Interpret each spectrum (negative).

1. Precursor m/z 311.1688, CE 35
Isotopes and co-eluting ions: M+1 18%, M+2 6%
intense (>30%) at m/z 183.0114 [C8H7O3S- (loss of C9H20)],311.1678 [C17H27O3S- (precursor)].
moderate (10-30%) at m/z 184.0193 [C8H8O3S-•].
faint (<10%) at m/z 59.0135 [C2H3O2-],79.9570,197.0271 [C9H9O3S- (loss of C8H18)],119.0501 [C8H7O- (loss of C9H20O2S)],99.0084,178.9960,89.0654,159.8480,109.1265,305.1750.
-> C17H27O3S-; most likely C17H28O3S as [M-H]-. No structure assigned. Likely class: Benzene and substituted derivatives. Confidence 0.98. Retention 321 s.
Structure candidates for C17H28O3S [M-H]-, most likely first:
  4-undecan-3-ylbenzenesulfonic acid, CCCCCCCCC(CC)c1ccc(S(=O)(=O)O)cc1, p=0.13
  4-undecan-6-ylbenzenesulfonic acid, CCCCCC(CCCCC)c1ccc(S(=O)(=O)O)cc1, p=0.11
  C11-LAS, CCCCCCC(CCCC)c1ccc(S(=O)(=O)O)cc1, p=0.07
  4-undecan-2-ylbenzenesulfonic acid, CCCCCCCCCC(C)c1ccc(S(=O)(=O)O)cc1, p=0.07
  not listed, p=0.62

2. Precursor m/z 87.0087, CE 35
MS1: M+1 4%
intense (>30%) at m/z 41.0029 [C2HO- (loss of CH2O2)],87.0083 [C3H3O3- (precursor)].
moderate (10-30%) at m/z 43.0185 [C2H3O- (loss of CO2)],41.9982.
faint (<10%) at m/z 44.9980 [CHO2- (loss of C2H2O)],40.9267.
-> Composition C3H3O3-; not identified further. Confidence 1.00. Retention 319 s.

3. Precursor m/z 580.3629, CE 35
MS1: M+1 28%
intense (>30%) at m/z 281.2482 [C18H33O2-].
moderate (10-30%) at m/z 506.3248.
faint (<10%) at m/z 224.0692,242.0798.
-> C28H55NO9P-; most likely C26H52NO7P as [M+CH3COO]-. No structure assigned. Likely class: Glycerophospholipids. Confidence 0.96. Retention 322 s.

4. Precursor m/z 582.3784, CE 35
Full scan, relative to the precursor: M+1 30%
intense (>30%) at m/z 283.2631 [C18H35O2-].
moderate (10-30%) at m/z 508.3394.
faint (<10%) at m/z 224.0686 [C7H15NO5P-],242.0791 [C7H17NO6P-].
-> [M+CH3COO]- of LPC 18:0, C26H54NO7P; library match, given at the level the spectrum supports. Compound class: lysophosphatidylcholine. Retention 321 s.

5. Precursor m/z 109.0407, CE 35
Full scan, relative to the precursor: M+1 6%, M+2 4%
intense (>30%) at m/z 81.0454 [C4H5N2- (loss of CO)],109.0402 [C5H5N2O- (precursor)],68.0138 [C3H2NO- (loss of C2H3N)].
moderate (10-30%) at m/z 80.0376 [C4H4N2-•],97.0402,40.0189 [C2H2N- (loss of C3H3NO)],50.0032 [C3N- (loss of C2H5NO)],107.0246.
faint (<10%) at m/z 52.0189 [C3H2N- (loss of C2H3NO)],79.0299 [C4H3N2- (loss of CH2O)],41.9982,81.0218,54.0345,73.9817,44.9094,45.0157,57.0114.
-> Composition C5H5N2O-; not identified further. Likely class: Azoles. Confidence 1.00. Retention 325 s.

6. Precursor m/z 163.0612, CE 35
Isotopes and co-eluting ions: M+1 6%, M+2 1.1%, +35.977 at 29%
intense (>30%) at m/z 59.0134 [C2H3O2- (loss of C4H8O3)],71.0135 [C3H3O2- (loss of C3H8O3)],101.0239 [C4H5O3- (loss of C2H6O2)],55.0185 [C3H3O- (loss of C3H8O4)],57.0342 [C3H5O- (loss of C3H6O4)].
moderate (10-30%) at m/z 43.0185 [C2H3O- (loss of C4H8O4)],85.0291 [C4H5O2- (loss of C2H6O3)],41.0029 [C2HO- (loss of C4H10O4)],83.0134 [C4H3O2- (loss of C2H8O3)],73.0291 [C3H5O2- (loss of C3H6O3)],113.0239 [C5H5O3- (loss of CH6O2)],163.0605 [C6H11O5- (precursor)].
faint (<10%) at m/z 119.0861,44.9978 [CHO2- (loss of C5H10O3)],69.0342 [C4H5O- (loss of C2H6O4)],118.9920,97.0290,131.0345.
-> Composition C6H11O5-; not identified further. Likely class: Organooxygen compounds. Confidence 1.00. Retention 320 s.

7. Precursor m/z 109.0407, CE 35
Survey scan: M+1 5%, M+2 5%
intense (>30%) at m/z 81.0454 [C4H5N2- (loss of CO)],109.0402 [C5H5N2O- (precursor)],68.0138 [C3H2NO- (loss of C2H3N)].
moderate (10-30%) at m/z 97.0403,80.0376 [C4H4N2-•],50.0032 [C3N- (loss of C2H5NO)],40.0189 [C2H2N- (loss of C3H3NO)],107.0246.
faint (<10%) at m/z 52.0189 [C3H2N- (loss of C2H3NO)],79.0299 [C4H3N2- (loss of CH2O)],54.0345,65.0142,44.0069.
-> Composition C5H5N2O-; not identified further. Likely class: Azoles. Confidence 1.00. Retention 320 s.

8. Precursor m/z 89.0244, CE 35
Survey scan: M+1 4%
intense (>30%) at m/z 43.0185 [C2H3O- (loss of CH2O2)],89.0240 [C3H5O3- (precursor)].
moderate (10-30%) at m/z 41.0029 [C2HO- (loss of CH4O2)].
faint (<10%) at m/z 71.0135,59.0135.
-> Composition C3H5O3-; not identified further. Possibly formed in the source. Confidence 1.00. Retention 319 s.

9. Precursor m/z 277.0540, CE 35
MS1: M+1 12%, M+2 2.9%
intense (>30%) at m/z 68.9954 [CF3-],112.9851 [C2F3O2- (loss of C6H12O5)].
faint (<10%) at m/z 79.9570,59.0134,130.0867.
-> C8H12F3O7-; most likely C6H12O5 as [M+CF3COO]-. No structure assigned. Likely class: Organooxygen compounds. Another ion of the same compound would help confirm this. Confidence 0.93. Retention 319 s.

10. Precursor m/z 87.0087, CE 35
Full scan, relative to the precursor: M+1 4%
intense (>30%) at m/z 41.0029 [C2HO- (loss of CH2O2)],87.0082 [C3H3O3- (precursor)],43.0185 [C2H3O- (loss of CO2)].
moderate (10-30%) at m/z 41.9981.
-> Composition C3H3O3-; not identified further. Confidence 1.00. Retention 324 s.

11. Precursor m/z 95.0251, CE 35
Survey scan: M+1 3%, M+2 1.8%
intense (>30%) at m/z 67.0298 [C3H3N2- (loss of CO)],95.0246 [C4H3N2O- (precursor)],40.0188 [C2H2N- (loss of C2HNO)].
moderate (10-30%) at m/z 79.9569,76.9696.
faint (<10%) at m/z 50.0032 [C3N- (loss of CH3NO)],66.0220,68.0140,65.0142.
-> C4H3N2O-; most likely C4H4N2O as [M-H]-. No structure assigned. Confidence 0.99. Retention 326 s.
Structure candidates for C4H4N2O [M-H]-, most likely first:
  1H-imidazole-5-carbaldehyde, O=Cc1cnc[nH]1, p=0.24
  2-Hydroxypyrazine, O=c1cncc[nH]1, p=0.03
  not listed, p=0.73

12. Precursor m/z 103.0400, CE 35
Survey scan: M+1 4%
intense (>30%) at m/z 73.0291 [C3H5O2- (loss of CH2O)],57.0342 [C3H5O- (loss of CH2O2)],103.0396 [C4H7O3- (precursor)].
moderate (10-30%) at m/z 41.9981,55.0185 [C3H3O- (loss of CH4O2)].
faint (<10%) at m/z 59.0134 [C2H3O2- (loss of C2H4O)],43.0015,41.0029 [C2HO- (loss of C2H6O2)],42.9952.
-> Composition C4H7O3-; not identified further. Confidence 1.00. Retention 327 s.

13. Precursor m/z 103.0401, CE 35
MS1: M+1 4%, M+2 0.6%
intense (>30%) at m/z 73.0291 [C3H5O2- (loss of CH2O)].
moderate (10-30%) at m/z 57.0342 [C3H5O- (loss of CH2O2)],103.0395 [C4H7O3- (precursor)],41.9981,55.0185 [C3H3O- (loss of CH4O2)],59.0134 [C2H3O2- (loss of C2H4O)].
faint (<10%) at m/z 43.0015,41.0028 [C2HO- (loss of C2H6O2)],42.9951.
-> Composition C4H7O3-; not identified further. Confidence 1.00. Retention 322 s.

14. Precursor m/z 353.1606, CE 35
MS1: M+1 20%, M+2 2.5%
intense (>30%) at m/z 177.1278 [C12H17O- (loss of C6H8O6)],178.1312,113.0239 [C5H5O3-],179.1343,85.0291 [C4H5O2-],59.0135 [C2H3O2-],71.0135 [C3H3O2-],114.0273.
moderate (10-30%) at m/z 75.0083 [C2H3O3-],61.9880,115.0282,95.0135 [C5H3O2-],86.0325,87.0335,99.0086 [C4H3O3-],100.0118,87.0084 [C3H3O3-].
faint (<10%) at m/z 57.0343 [C3H5O-],96.0166,61.0176,310.8241,285.8831,92.8971,118.0009,120.8513.
-> Composition C18H25O7-; not identified further. Confidence 0.98. Retention 319 s.

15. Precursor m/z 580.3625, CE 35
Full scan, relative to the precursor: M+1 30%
intense (>30%) at m/z 281.2474 [C18H33O2-].
moderate (10-30%) at m/z 506.3238 [C25H49NO7P- (loss of C3H6O2)],224.0686 [C7H15NO5P-].
faint (<10%) at m/z 78.9587 [O3P-],168.0425,242.0792.
-> Composition C28H55NO9P-; not identified further. Likely class: Glycerophospholipids. Confidence 1.00. Retention 327 s.

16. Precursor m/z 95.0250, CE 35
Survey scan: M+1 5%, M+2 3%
intense (>30%) at m/z 67.0298 [C3H3N2- (loss of CO)],95.0246 [C4H3N2O- (precursor)],40.0189 [C2H2N- (loss of C2HNO)].
moderate (10-30%) at m/z 79.9569,76.9696.
faint (<10%) at m/z 50.0032 [C3N- (loss of CH3NO)],65.0142.
-> C4H3N2O-; most likely C4H4N2O as [M-H]-. No structure assigned. Confidence 0.99. Retention 320 s.
Structure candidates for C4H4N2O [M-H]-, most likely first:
  1H-imidazole-5-carbaldehyde, O=Cc1cnc[nH]1, p=0.24
  2-Hydroxypyrazine, O=c1cncc[nH]1, p=0.03
  not listed, p=0.73

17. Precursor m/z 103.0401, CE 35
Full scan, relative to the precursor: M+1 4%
intense (>30%) at m/z 73.0291 [C3H5O2- (loss of CH2O)].
moderate (10-30%) at m/z 55.0185 [C3H3O- (loss of CH4O2)],41.9981,103.0395 [C4H7O3- (precursor)],57.0342 [C3H5O- (loss of CH2O2)].
faint (<10%) at m/z 59.0134 [C2H3O2- (loss of C2H4O)],43.0015,41.0029.
-> Composition C4H7O3-; not identified further. Confidence 1.00. Retention 317 s.

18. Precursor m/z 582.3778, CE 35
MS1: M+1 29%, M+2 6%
intense (>30%) at m/z 283.2631 [C18H35O2-].
moderate (10-30%) at m/z 508.3392,224.0686 [C7H15NO5P-].
faint (<10%) at m/z 78.9586 [O3P-],168.0425 [C4H11NO4P-],282.2511.
-> [M+CH3COO]- of LPC 18:0, C26H54NO7P; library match, given at the level the spectrum supports. Belongs to lysophosphatidylcholine. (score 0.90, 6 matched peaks). Retention 328 s.

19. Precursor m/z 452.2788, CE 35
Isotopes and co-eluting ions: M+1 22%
intense (>30%) at m/z 255.2320 [C16H31O2- (loss of C5H12NO5P)],227.2009 [C14H27O2-].
moderate (10-30%) at m/z 196.0373 [C5H11NO5P-],78.9586 [O3P-].
faint (<10%) at m/z 452.2777 [C21H43NO7P- (precursor)],140.0113 [C2H7NO4P-],224.0686,256.2354,214.0477,152.9952.
-> [M-H]- of LPE 16:0, C21H44NO7P (rule-based lipid annotation). Branching and the place of the chain on the backbone are not determined. Retention 322 s.

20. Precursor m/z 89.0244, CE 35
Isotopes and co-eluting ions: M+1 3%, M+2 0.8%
intense (>30%) at m/z 43.0185 [C2H3O- (loss of CH2O2)],89.0239 [C3H5O3- (precursor)].
moderate (10-30%) at m/z 41.0029 [C2HO- (loss of CH4O2)].
faint (<10%) at m/z 71.0134 [C3H3O2- (loss of H2O)].
-> Composition C3H5O3-; not identified further. Possibly formed in the source. Confidence 1.00. Retention 324 s.

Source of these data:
Species: Homo sapiens
Mass spectrometer: Thermo Orbitrap Fusion Lumos Tribrid
Study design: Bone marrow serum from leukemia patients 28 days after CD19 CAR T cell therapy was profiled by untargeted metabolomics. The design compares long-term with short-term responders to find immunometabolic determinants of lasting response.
Time: day 28 after CAR T infusion
Treatment: CD19 CAR T cell therapy
Clinical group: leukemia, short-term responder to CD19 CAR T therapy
Material: bone marrow serum
Method: HILIC negative
Data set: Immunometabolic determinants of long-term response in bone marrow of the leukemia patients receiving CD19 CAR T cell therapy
